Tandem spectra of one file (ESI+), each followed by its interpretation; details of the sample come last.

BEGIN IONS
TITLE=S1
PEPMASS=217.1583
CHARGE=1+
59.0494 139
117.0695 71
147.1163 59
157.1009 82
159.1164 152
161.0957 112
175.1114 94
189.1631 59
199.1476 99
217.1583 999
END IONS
Composition C15H21O+; not identified further. Retention 5.8 min.
Peak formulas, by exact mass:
- 59.0494 C3H7O+
- 117.0695 C9H9+
- 147.1163 C11H15+ (C4H6O lost)
- 157.1009 C12H13+ (C3H8O lost)
- 159.1164 C12H15+ (C3H6O lost)
- 161.0957 C11H13O+ (C4H8 lost)
- 175.1114 C12H15O+ (C3H6 lost)
- 189.1631 C14H21+ (CO lost)
- 199.1476 C15H19+ (H2O lost)
- 217.1583 C15H21O+ precursor

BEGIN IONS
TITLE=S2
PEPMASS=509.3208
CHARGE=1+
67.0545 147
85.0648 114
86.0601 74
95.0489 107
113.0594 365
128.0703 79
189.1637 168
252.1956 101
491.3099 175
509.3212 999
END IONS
Likely formula C27H44N2O7 ([M+H]+, ion C27H45N2O7+). Retention 4.6 min.
Peak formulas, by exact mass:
- 67.0545 C5H7+
- 85.0648 C5H9O+
- 86.0601 C4H8NO+
- 95.0489 C6H7O+
- 113.0594 C6H9O2+
- 128.0703 C6H10NO2+
- 189.1637 C14H21+
- 252.1956 C15H26NO2+
- 491.3099 C27H43N2O6+ (H2O lost)
- 509.3212 C27H45N2O7+ precursor

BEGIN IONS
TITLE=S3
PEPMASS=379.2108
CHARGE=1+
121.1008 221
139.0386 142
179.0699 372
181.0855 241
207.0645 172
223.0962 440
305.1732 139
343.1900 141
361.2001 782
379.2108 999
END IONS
Composition C21H31O6+; not identified further. Retention 5.2 min.
Peak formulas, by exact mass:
- 121.1008 C9H13+
- 139.0386 C7H7O3+
- 179.0699 C10H11O3+
- 181.0855 C10H13O3+
- 207.0645 C11H11O4+
- 223.0962 C12H15O4+
- 305.1732 C18H25O4+ (C3H6O2 lost)
- 343.1900 C21H27O4+ (2 H2O lost)
- 361.2001 C21H29O5+ (H2O lost)
- 379.2108 C21H31O6+ precursor

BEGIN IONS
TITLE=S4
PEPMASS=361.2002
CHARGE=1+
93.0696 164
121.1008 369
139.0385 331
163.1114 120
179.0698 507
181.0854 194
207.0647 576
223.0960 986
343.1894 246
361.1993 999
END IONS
Composition C21H29O5+; not identified further. Retention 4.9 min.
Peak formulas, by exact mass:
- 93.0696 C7H9+
- 121.1008 C9H13+
- 139.0385 C7H7O3+
- 163.1114 C11H15O+
- 179.0698 C10H11O3+
- 181.0854 C10H13O3+
- 207.0647 C11H11O4+
- 223.0960 C12H15O4+
- 343.1894 C21H27O4+ (H2O lost)
- 361.1993 C21H29O5+ precursor

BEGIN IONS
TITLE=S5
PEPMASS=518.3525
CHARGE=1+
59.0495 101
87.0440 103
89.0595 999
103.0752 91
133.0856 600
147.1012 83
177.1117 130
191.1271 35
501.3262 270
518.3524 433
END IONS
Likely formula C23H48O11 ([M+NH4]+, ion C23H52NO11+). Class: Organooxygen compounds. Retention 4.0 min.
Peak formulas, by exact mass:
- 59.0495 C3H7O+
- 87.0440 C4H7O2+
- 89.0595 C4H9O2+
- 103.0752 C5H11O2+
- 133.0856 C6H13O3+
- 147.1012 C7H15O3+
- 177.1117 C8H17O4+
- 501.3262 C23H49O11+ (NH3 lost)
- 518.3524 C23H52NO11+ precursor

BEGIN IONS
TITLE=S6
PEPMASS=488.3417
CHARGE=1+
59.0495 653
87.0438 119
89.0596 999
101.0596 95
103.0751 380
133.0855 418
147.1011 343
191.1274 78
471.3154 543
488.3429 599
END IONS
Likely formula C22H46O10 ([M+NH4]+, ion C22H50NO10+). Class: Organooxygen compounds. Retention 4.2 min.
Structure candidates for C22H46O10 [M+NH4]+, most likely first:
- CCCOCCOCCOCCOCCOCCOCCOCCOCCOCCOC 0.28
- COCCOCCOCCOCCOCCOCCOCCOCCOCCOC(C)C 0.11
- not listed 0.61
Peak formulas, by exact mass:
- 59.0495 C3H7O+
- 87.0438 C4H7O2+
- 89.0596 C4H9O2+
- 101.0596 C5H9O2+
- 103.0751 C5H11O2+
- 133.0855 C6H13O3+
- 147.1011 C7H15O3+
- 191.1274 C9H19O4+
- 471.3154 C22H47O10+ (NH3 lost)
- 488.3429 C22H50NO10+ precursor

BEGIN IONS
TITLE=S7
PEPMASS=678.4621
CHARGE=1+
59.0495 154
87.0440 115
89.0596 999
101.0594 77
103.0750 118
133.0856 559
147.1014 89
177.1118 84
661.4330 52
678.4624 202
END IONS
Likely formula C31H64O14 ([M+NH4]+, ion C31H68NO14+). Class: Organooxygen compounds. Retention 5.1 min.
Peak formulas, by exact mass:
- 59.0495 C3H7O+
- 87.0440 C4H7O2+
- 89.0596 C4H9O2+
- 101.0594 C5H9O2+
- 103.0750 C5H11O2+
- 133.0856 C6H13O3+
- 147.1014 C7H15O3+
- 177.1118 C8H17O4+
- 661.4330 C31H65O14+ (NH3 lost)
- 678.4624 C31H68NO14+ precursor

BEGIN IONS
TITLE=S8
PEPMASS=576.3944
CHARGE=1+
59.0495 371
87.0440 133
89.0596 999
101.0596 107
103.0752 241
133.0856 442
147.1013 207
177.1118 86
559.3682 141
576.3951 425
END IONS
Likely formula C26H54O12 ([M+NH4]+, ion C26H58NO12+). Class: Organooxygen compounds. Retention 4.4 min.
Structure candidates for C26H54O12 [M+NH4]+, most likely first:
- COCCOCCOCCOCCOCCOCCOCCOCCOCCOCCOCCOC(C)C 0.21
- CCCOCCOCCOCCOCCOCCOCCOCCOCCOCCOCCOCCOC 0.09
- CCCOCCOCCOCCOCC(COCCOCCOCCOC)OCCOCCOCCOC 0.04
- not listed 0.66
Peak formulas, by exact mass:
- 59.0495 C3H7O+
- 87.0440 C4H7O2+
- 89.0596 C4H9O2+
- 101.0596 C5H9O2+
- 103.0752 C5H11O2+
- 133.0856 C6H13O3+
- 147.1013 C7H15O3+
- 177.1118 C8H17O4+
- 559.3682 C26H55O12+ (NH3 lost)
- 576.3951 C26H58NO12+ precursor

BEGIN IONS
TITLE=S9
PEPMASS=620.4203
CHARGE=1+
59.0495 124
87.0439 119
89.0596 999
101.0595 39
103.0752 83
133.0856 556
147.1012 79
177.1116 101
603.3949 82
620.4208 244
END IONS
Likely formula C28H58O13 ([M+NH4]+, ion C28H62NO13+). Retention 4.7 min.
Peak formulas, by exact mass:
- 59.0495 C3H7O+
- 87.0439 C4H7O2+
- 89.0596 C4H9O2+
- 103.0752 C5H11O2+
- 133.0856 C6H13O3+
- 147.1012 C7H15O3+
- 177.1116 C8H17O4+
- 603.3949 C28H59O13+ (NH3 lost)
- 620.4208 C28H62NO13+ precursor

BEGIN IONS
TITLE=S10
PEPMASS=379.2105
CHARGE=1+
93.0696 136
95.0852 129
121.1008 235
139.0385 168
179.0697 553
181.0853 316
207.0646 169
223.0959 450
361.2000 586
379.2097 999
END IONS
Composition C21H31O6+; not identified further. Retention 4.9 min.
Peak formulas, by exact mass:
- 93.0696 C7H9+
- 95.0852 C7H11+
- 121.1008 C9H13+
- 139.0385 C7H7O3+
- 179.0697 C10H11O3+
- 181.0853 C10H13O3+
- 207.0646 C11H11O4+
- 223.0959 C12H15O4+
- 361.2000 C21H29O5+ (H2O lost)
- 379.2097 C21H31O6+ precursor

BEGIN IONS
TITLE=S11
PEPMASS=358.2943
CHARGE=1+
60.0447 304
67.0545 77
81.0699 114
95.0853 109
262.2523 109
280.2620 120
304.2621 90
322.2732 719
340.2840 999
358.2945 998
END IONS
Composition C20H40NO4+; not identified further. Retention 5.0 min.
Peak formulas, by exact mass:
- 60.0447 C2H6NO+
- 67.0545 C5H7+
- 81.0699 C6H9+
- 95.0853 C7H11+
- 262.2523 C18H32N+ (C2H8O4 lost)
- 280.2620 C18H34NO+ (C2H6O3 lost)
- 304.2621 C20H34NO+ (3 H2O lost)
- 322.2732 C20H36NO2+ (2 H2O lost)
- 340.2840 C20H38NO3+ (H2O lost)
- 358.2945 C20H40NO4+ precursor

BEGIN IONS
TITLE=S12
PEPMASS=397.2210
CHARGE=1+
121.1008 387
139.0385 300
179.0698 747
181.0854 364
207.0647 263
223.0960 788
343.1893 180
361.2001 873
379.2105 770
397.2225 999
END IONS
Composition C21H33O7+; not identified further. Retention 4.9 min.
Peak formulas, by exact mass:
- 121.1008 C9H13+
- 139.0385 C7H7O3+
- 179.0698 C10H11O3+
- 181.0854 C10H13O3+
- 207.0647 C11H11O4+
- 223.0960 C12H15O4+
- 343.1893 C21H27O4+ (3 H2O lost)
- 361.2001 C21H29O5+ (2 H2O lost)
- 379.2105 C21H31O6+ (H2O lost)
- 397.2225 C21H33O7+ precursor

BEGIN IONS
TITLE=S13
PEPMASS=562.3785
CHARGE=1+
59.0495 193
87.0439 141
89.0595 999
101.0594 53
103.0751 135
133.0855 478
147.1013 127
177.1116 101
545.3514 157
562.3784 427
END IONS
Likely formula C25H52O12 ([M+NH4]+, ion C25H56NO12+). Class: Organooxygen compounds. Retention 4.1 min.
Structure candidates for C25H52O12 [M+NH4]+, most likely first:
- CC(C)OCCOCCOCCOCCOCCOCCOCCOCCOCCOCCOCCO 0.06
- CCOCCOCCOCCOCCOCCOCCOCCOCCOCCOCCOCCOC 0.05
- CC(COCCOCCOCCOCCOCCO)OCC(C)OCC(C)OCCOCCOCCO (in silico) 0.04
- not listed 0.85
Peak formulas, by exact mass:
- 59.0495 C3H7O+
- 87.0439 C4H7O2+
- 89.0595 C4H9O2+
- 101.0594 C5H9O2+
- 103.0751 C5H11O2+
- 133.0855 C6H13O3+
- 147.1013 C7H15O3+
- 177.1116 C8H17O4+
- 545.3514 C25H53O12+ (NH3 lost)
- 562.3784 C25H56NO12+ precursor

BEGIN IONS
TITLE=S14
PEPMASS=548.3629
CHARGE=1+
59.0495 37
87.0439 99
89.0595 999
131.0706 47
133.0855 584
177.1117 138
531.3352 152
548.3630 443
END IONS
Likely formula C24H50O12 ([M+NH4]+, ion C24H54NO12+). Class: Organooxygen compounds. Retention 3.8 min.
Structure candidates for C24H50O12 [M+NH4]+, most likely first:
- CCOCCOCCOCCOCCOCCOCCOCCOCCOCCOCCOCCO (in silico) 0.13
- not listed 0.87
Peak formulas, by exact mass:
- 87.0439 C4H7O2+
- 89.0595 C4H9O2+
- 131.0706 C6H11O3+
- 133.0855 C6H13O3+
- 177.1117 C8H17O4+
- 531.3352 C24H51O12+ (NH3 lost)
- 548.3630 C24H54NO12+ precursor

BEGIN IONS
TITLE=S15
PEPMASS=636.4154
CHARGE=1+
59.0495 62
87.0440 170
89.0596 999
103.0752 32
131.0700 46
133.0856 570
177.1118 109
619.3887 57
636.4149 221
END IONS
Likely formula C28H58O14 ([M+NH4]+, ion C28H62NO14+). Class: Organooxygen compounds. Retention 4.0 min.
Structure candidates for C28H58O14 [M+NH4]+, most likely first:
- CCOCCOCCOCCOCCOCCOCCOCCOCCOCCOCCOCCOCCOCCO 0.19
- OCCOCCOCCOCCOCCOCCOCCCCOCCOCCOCCOCCOCCOCCO (in silico) 0.13
- not listed 0.68
Peak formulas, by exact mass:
- 59.0495 C3H7O+
- 87.0440 C4H7O2+
- 89.0596 C4H9O2+
- 131.0700 C6H11O3+
- 133.0856 C6H13O3+
- 177.1118 C8H17O4+
- 619.3887 C28H59O14+ (NH3 lost)
- 636.4149 C28H62NO14+ precursor

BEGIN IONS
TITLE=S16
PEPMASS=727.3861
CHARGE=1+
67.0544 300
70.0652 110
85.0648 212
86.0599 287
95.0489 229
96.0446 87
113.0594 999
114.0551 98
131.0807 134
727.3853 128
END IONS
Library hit: desferricoprogen B; C33H54N6O12; [M+H]+; CC(=CC(=O)N(O)CCCC(N)C(=O)OCCC(C)=CC(=O)N(O)CCCC1NC(=O)C(CCCN(O)C(=O)C=C(C)CCO)NC1=O)CCO. Class: Organic acids and derivatives / Carboxylic acids and derivatives. Retention 4.1 min.
Peak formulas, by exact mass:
- 67.0544 C5H7+
- 70.0652 C4H8N+
- 85.0648 C5H9O+
- 86.0599 C4H8NO+
- 95.0489 C6H7O+
- 96.0446 C5H6NO+
- 113.0594 C6H9O2+
- 114.0551 C5H8NO2+
- 131.0807 C5H11N2O2+
- 727.3853 C33H55N6O12+ precursor

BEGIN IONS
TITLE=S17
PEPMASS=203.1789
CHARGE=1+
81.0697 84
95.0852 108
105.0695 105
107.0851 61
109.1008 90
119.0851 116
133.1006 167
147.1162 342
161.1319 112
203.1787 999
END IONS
Composition C15H23+; not identified further. Retention 5.1 min.
Peak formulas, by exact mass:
- 81.0697 C6H9+
- 95.0852 C7H11+
- 105.0695 C8H9+ (C7H14 lost)
- 107.0851 C8H11+ (C7H12 lost)
- 109.1008 C8H13+ (C7H10 lost)
- 119.0851 C9H11+ (C6H12 lost)
- 133.1006 C10H13+ (C5H10 lost)
- 147.1162 C11H15+ (C4H8 lost)
- 161.1319 C12H17+ (C3H6 lost)
- 203.1787 C15H23+ precursor

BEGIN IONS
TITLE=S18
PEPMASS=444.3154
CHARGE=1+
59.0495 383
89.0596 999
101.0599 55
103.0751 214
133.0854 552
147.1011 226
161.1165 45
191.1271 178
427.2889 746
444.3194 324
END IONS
Likely formula C20H42O9 ([M+NH4]+, ion C20H46NO9+). Class: Organooxygen compounds. Retention 4.1 min.
Peak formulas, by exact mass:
- 59.0495 C3H7O+
- 89.0596 C4H9O2+
- 101.0599 C5H9O2+
- 103.0751 C5H11O2+
- 133.0854 C6H13O3+
- 147.1011 C7H15O3+
- 161.1165 C8H17O3+
- 191.1271 C9H19O4+
- 427.2889 C20H43O9+ (NH3 lost)
- 444.3194 C20H46NO9+ precursor

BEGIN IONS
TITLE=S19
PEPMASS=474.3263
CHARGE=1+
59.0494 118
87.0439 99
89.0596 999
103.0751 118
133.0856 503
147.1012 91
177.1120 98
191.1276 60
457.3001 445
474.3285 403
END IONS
Likely formula C21H44O10 ([M+NH4]+, ion C21H48NO10+). Class: Organooxygen compounds. Retention 3.9 min.
Structure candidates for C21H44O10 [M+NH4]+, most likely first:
- CCOCCOCCOCCOCCOCCOCCOCCOCCOCCOC 0.12
- not listed 0.88
Peak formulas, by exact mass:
- 59.0494 C3H7O+
- 87.0439 C4H7O2+
- 89.0596 C4H9O2+
- 103.0751 C5H11O2+
- 133.0856 C6H13O3+
- 147.1012 C7H15O3+
- 177.1120 C8H17O4+
- 191.1276 C9H19O4+
- 457.3001 C21H45O10+ (NH3 lost)
- 474.3285 C21H48NO10+ precursor

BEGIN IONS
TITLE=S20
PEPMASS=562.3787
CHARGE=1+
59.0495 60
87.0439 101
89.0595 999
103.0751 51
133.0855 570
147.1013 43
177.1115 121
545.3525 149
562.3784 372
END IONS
Likely formula C25H52O12 ([M+NH4]+, ion C25H56NO12+). Class: Organooxygen compounds. Retention 4.2 min.
Structure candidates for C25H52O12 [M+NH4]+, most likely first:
- CC(C)OCCOCCOCCOCCOCCOCCOCCOCCOCCOCCOCCO 0.06
- CCOCCOCCOCCOCCOCCOCCOCCOCCOCCOCCOCCOC 0.05
- CC(COCCOCCOCCOCCOCCO)OCC(C)OCC(C)OCCOCCOCCO (in silico) 0.04
- not listed 0.85
Peak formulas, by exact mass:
- 59.0495 C3H7O+
- 87.0439 C4H7O2+
- 89.0595 C4H9O2+
- 103.0751 C5H11O2+
- 133.0855 C6H13O3+
- 147.1013 C7H15O3+
- 177.1115 C8H17O4+
- 545.3525 C25H53O12+ (NH3 lost)
- 562.3784 C25H56NO12+ precursor

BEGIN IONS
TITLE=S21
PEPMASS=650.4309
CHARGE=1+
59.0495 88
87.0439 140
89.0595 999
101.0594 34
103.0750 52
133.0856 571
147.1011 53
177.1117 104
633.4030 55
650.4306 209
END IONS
Likely formula C29H60O14 ([M+NH4]+, ion C29H64NO14+). Class: Organooxygen compounds. Retention 4.4 min.
Peak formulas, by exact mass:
- 59.0495 C3H7O+
- 87.0439 C4H7O2+
- 89.0595 C4H9O2+
- 103.0750 C5H11O2+
- 133.0856 C6H13O3+
- 147.1011 C7H15O3+
- 177.1117 C8H17O4+
- 633.4030 C29H61O14+ (NH3 lost)
- 650.4306 C29H64NO14+ precursor

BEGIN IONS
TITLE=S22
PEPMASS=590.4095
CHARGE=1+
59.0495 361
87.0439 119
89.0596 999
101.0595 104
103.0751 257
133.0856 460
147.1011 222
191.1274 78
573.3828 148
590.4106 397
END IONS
Likely formula C27H56O12 ([M+NH4]+, ion C27H60NO12+). Class: Organooxygen compounds. Retention 4.9 min.
Peak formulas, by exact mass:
- 59.0495 C3H7O+
- 87.0439 C4H7O2+
- 89.0596 C4H9O2+
- 101.0595 C5H9O2+
- 103.0751 C5H11O2+
- 133.0856 C6H13O3+
- 147.1011 C7H15O3+
- 191.1274 C9H19O4+
- 573.3828 C27H57O12+ (NH3 lost)
- 590.4106 C27H60NO12+ precursor

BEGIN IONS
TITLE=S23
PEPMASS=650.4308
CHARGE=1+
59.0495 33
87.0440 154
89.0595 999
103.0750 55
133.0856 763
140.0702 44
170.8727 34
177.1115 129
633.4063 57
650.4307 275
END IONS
Likely formula C29H60O14 ([M+NH4]+, ion C29H64NO14+). Class: Organooxygen compounds. Retention 4.5 min.
Peak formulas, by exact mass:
- 87.0440 C4H7O2+
- 89.0595 C4H9O2+
- 103.0750 C5H11O2+
- 133.0856 C6H13O3+
- 177.1115 C8H17O4+
- 633.4063 C29H61O14+ (NH3 lost)
- 650.4307 C29H64NO14+ precursor

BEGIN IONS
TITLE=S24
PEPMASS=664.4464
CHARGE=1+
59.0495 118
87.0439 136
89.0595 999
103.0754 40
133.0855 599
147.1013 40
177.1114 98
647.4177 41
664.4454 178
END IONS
Likely formula C30H62O14 ([M+NH4]+, ion C30H66NO14+). Class: Organooxygen compounds. Retention 4.8 min.
Peak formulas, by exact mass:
- 59.0495 C3H7O+
- 87.0439 C4H7O2+
- 89.0595 C4H9O2+
- 133.0855 C6H13O3+
- 147.1013 C7H15O3+
- 177.1114 C8H17O4+
- 647.4177 C30H63O14+ (NH3 lost)
- 664.4454 C30H66NO14+ precursor

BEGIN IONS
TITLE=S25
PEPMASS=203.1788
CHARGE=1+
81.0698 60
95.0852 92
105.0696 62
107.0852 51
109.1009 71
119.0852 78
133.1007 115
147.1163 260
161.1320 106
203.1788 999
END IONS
Composition C15H23+; not identified further. Retention 6.8 min.
Peak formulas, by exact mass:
- 81.0698 C6H9+
- 95.0852 C7H11+
- 105.0696 C8H9+ (C7H14 lost)
- 107.0852 C8H11+ (C7H12 lost)
- 109.1009 C8H13+ (C7H10 lost)
- 119.0852 C9H11+ (C6H12 lost)
- 133.1007 C10H13+ (C5H10 lost)
- 147.1163 C11H15+ (C4H8 lost)
- 161.1320 C12H17+ (C3H6 lost)
- 203.1788 C15H23+ precursor

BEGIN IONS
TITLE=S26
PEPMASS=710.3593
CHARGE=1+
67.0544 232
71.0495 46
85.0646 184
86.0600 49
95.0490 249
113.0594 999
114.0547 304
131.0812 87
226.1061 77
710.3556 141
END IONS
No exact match. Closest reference: desferricoprogen B, CC(=CC(=O)N(O)CCCC(N)C(=O)OCCC(C)=CC(=O)N(O)CCCC1NC(=O)C(CCCN(O)C(=O)C=C(C)CCO)NC1=O)CCO ([M+H]+ 727.3872), shifted by -17.0265 (-H3N). Ion formula C33H52N5O12+. Most simply ammonia lost, in the source or from an ammonium adduct, position undetermined. The formula is firmer than the structure. Retention 3.8 min.
Peak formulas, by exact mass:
- 67.0544 C5H7+
- 71.0495 C4H7O+
- 85.0646 C5H9O+
- 86.0600 C4H8NO+
- 95.0490 C6H7O+
- 113.0594 C6H9O2+
- 114.0547 C5H8NO2+
- 131.0812 C5H11N2O2+
- 226.1061 C11H16NO4+
- 710.3556 C33H52N5O12+ precursor

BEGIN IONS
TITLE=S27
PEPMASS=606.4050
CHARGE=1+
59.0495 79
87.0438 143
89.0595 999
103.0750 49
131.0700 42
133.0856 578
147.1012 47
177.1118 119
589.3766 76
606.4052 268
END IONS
Likely formula C27H56O13 ([M+NH4]+, ion C27H60NO13+). Retention 4.3 min.
Peak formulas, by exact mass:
- 59.0495 C3H7O+
- 87.0438 C4H7O2+
- 89.0595 C4H9O2+
- 103.0750 C5H11O2+
- 131.0700 C6H11O3+
- 133.0856 C6H13O3+
- 147.1012 C7H15O3+
- 177.1118 C8H17O4+
- 589.3766 C27H57O13+ (NH3 lost)
- 606.4052 C27H60NO13+ precursor

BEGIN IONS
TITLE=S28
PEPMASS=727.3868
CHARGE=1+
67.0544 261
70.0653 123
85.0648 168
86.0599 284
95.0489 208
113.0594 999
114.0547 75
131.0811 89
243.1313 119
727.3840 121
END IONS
[M+H]+ of desferricoprogen B (C33H54N6O12); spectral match. CC(=CC(=O)N(O)CCCC(N)C(=O)OCCC(C)=CC(=O)N(O)CCCC1NC(=O)C(CCCN(O)C(=O)C=C(C)CCO)NC1=O)CCO. Retention 4.1 min.
Peak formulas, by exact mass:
- 67.0544 C5H7+
- 70.0653 C4H8N+
- 85.0648 C5H9O+
- 86.0599 C4H8NO+
- 95.0489 C6H7O+
- 113.0594 C6H9O2+
- 114.0547 C5H8NO2+
- 131.0811 C5H11N2O2+
- 243.1313 C9H17N5O3+•
- 727.3840 C33H55N6O12+ precursor

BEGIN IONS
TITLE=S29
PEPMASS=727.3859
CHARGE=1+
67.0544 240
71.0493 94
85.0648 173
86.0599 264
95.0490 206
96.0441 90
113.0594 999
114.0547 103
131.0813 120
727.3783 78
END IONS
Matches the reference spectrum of desferricoprogen B. Formula C33H54N6O12, ion [M+H]+, structure CC(=CC(=O)N(O)CCCC(N)C(=O)OCCC(C)=CC(=O)N(O)CCCC1NC(=O)C(CCCN(O)C(=O)C=C(C)CCO)NC1=O)CCO. Retention 3.9 min.
Peak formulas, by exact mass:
- 67.0544 C5H7+
- 71.0493 C4H7O+
- 85.0648 C5H9O+
- 86.0599 C4H8NO+
- 95.0490 C6H7O+
- 96.0441 C5H6NO+
- 113.0594 C6H9O2+
- 114.0547 C5H8NO2+
- 131.0813 C5H11N2O2+
- 727.3783 C33H55N6O12+ precursor

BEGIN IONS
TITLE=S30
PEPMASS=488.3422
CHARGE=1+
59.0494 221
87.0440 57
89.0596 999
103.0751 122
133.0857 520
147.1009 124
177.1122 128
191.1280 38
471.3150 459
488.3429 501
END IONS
Likely formula C22H46O10 ([M+NH4]+, ion C22H50NO10+). Class: Organooxygen compounds. Retention 4.3 min.
Structure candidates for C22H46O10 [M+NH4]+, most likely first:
- CCCOCCOCCOCCOCCOCCOCCOCCOCCOCCOC 0.28
- COCCOCCOCCOCCOCCOCCOCCOCCOCCOC(C)C 0.11
- not listed 0.61
Peak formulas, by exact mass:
- 59.0494 C3H7O+
- 87.0440 C4H7O2+
- 89.0596 C4H9O2+
- 103.0751 C5H11O2+
- 133.0857 C6H13O3+
- 147.1009 C7H15O3+
- 177.1122 C8H17O4+
- 471.3150 C22H47O10+ (NH3 lost)
- 488.3429 C22H50NO10+ precursor

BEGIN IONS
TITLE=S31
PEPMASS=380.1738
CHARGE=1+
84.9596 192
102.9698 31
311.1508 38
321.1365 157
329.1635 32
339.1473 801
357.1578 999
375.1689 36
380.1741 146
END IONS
Unknown. Retention 4.4 min.

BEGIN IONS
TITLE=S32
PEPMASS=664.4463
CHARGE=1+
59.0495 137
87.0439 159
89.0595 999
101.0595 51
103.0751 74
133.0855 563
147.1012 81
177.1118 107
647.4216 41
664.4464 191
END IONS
Likely formula C30H62O14 ([M+NH4]+, ion C30H66NO14+). Class: Organooxygen compounds. Retention 4.7 min.
Peak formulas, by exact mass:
- 59.0495 C3H7O+
- 87.0439 C4H7O2+
- 89.0595 C4H9O2+
- 101.0595 C5H9O2+
- 103.0751 C5H11O2+
- 133.0855 C6H13O3+
- 147.1012 C7H15O3+
- 177.1118 C8H17O4+
- 647.4216 C30H63O14+ (NH3 lost)
- 664.4464 C30H66NO14+ precursor

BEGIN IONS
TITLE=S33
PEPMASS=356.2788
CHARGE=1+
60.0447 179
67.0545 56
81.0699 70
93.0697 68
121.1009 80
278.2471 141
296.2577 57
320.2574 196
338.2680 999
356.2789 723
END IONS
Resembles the [M+H]+ spectrum of Cer 20:0;O3 (m/z 360.3108); the precursor differs by -H4. Likely C20H37NO4, observed as [M+H]+. The scaffold is a hypothesis. Retention 5.1 min.
Peak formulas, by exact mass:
- 60.0447 C2H6NO+
- 67.0545 C5H7+
- 81.0699 C6H9+
- 93.0697 C7H9+
- 121.1009 C9H13+
- 278.2471 C18H32NO+ (C2H6O3 lost)
- 296.2577 C18H34NO2+ (C2H4O2 lost)
- 320.2574 C20H34NO2+ (2 H2O lost)
- 338.2680 C20H36NO3+ (H2O lost)
- 356.2789 C20H38NO4+ precursor

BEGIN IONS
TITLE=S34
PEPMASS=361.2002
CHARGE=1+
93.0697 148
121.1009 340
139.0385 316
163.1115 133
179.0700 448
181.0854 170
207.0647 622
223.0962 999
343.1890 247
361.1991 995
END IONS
Composition C21H29O5+; not identified further. Retention 5.0 min.
Peak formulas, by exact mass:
- 93.0697 C7H9+
- 121.1009 C9H13+
- 139.0385 C7H7O3+
- 163.1115 C11H15O+
- 179.0700 C10H11O3+
- 181.0854 C10H13O3+
- 207.0647 C11H11O4+
- 223.0962 C12H15O4+
- 343.1890 C21H27O4+ (H2O lost)
- 361.1991 C21H29O5+ precursor

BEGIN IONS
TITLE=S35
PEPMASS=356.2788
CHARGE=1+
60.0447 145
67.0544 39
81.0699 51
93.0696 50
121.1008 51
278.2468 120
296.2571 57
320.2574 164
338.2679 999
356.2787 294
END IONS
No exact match. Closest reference: Cer 20:0;O3 ([M+H]+ 360.3108), shifted by -4.0313 (-H4). So [M+H]+ of C20H37NO4. Treat the relationship as a lead only. Retention 5.3 min.
Peak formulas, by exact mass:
- 60.0447 C2H6NO+
- 67.0544 C5H7+
- 81.0699 C6H9+
- 93.0696 C7H9+
- 121.1008 C9H13+
- 278.2468 C18H32NO+ (C2H6O3 lost)
- 296.2571 C18H34NO2+ (C2H4O2 lost)
- 320.2574 C20H34NO2+ (2 H2O lost)
- 338.2679 C20H36NO3+ (H2O lost)
- 356.2787 C20H38NO4+ precursor

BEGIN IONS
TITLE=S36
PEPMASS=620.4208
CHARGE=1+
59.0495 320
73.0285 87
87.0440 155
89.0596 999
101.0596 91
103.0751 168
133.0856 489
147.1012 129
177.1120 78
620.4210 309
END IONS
Likely formula C28H58O13 ([M+NH4]+, ion C28H62NO13+). Class: Organooxygen compounds. Retention 4.5 min.
Peak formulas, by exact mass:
- 59.0495 C3H7O+
- 73.0285 C3H5O2+
- 87.0440 C4H7O2+
- 89.0596 C4H9O2+
- 101.0596 C5H9O2+
- 103.0751 C5H11O2+
- 133.0856 C6H13O3+
- 147.1012 C7H15O3+
- 177.1120 C8H17O4+
- 620.4210 C28H62NO13+ precursor

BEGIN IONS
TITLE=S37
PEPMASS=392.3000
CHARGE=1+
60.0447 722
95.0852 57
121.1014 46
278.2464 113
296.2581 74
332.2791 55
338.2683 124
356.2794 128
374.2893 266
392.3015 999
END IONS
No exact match. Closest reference: Cer 20:0;O3 ([M+H]+ 360.3108), shifted by +31.9898 (+O2). So [M+H]+ of C20H41NO6. The link is tentative. Retention 4.5 min.
Peak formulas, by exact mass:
- 60.0447 C2H6NO+
- 95.0852 C7H11+
- 121.1014 C9H13+
- 296.2581 C18H34NO2+ (C2H8O4 lost)
- 332.2791 C18H38NO4+ (C2H4O2 lost)
- 338.2683 C20H36NO3+ (3 H2O lost)
- 356.2794 C20H38NO4+ (2 H2O lost)
- 374.2893 C20H40NO5+ (H2O lost)
- 392.3015 C20H42NO6+ precursor

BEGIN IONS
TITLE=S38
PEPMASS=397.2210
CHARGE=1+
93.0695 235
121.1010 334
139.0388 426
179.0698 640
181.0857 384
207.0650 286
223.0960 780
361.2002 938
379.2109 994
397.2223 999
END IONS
Composition C21H33O7+; not identified further. Retention 4.7 min.
Peak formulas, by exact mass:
- 93.0695 C7H9+
- 121.1010 C9H13+
- 139.0388 C7H7O3+
- 179.0698 C10H11O3+
- 181.0857 C10H13O3+
- 207.0650 C11H11O4+
- 223.0960 C12H15O4+
- 361.2002 C21H29O5+ (2 H2O lost)
- 379.2109 C21H31O6+ (H2O lost)
- 397.2223 C21H33O7+ precursor

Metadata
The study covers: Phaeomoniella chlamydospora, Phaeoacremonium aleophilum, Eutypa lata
MS platform: Q Exactive
Material: fungal culture extract
Study: Fungal Siderophores
Accession: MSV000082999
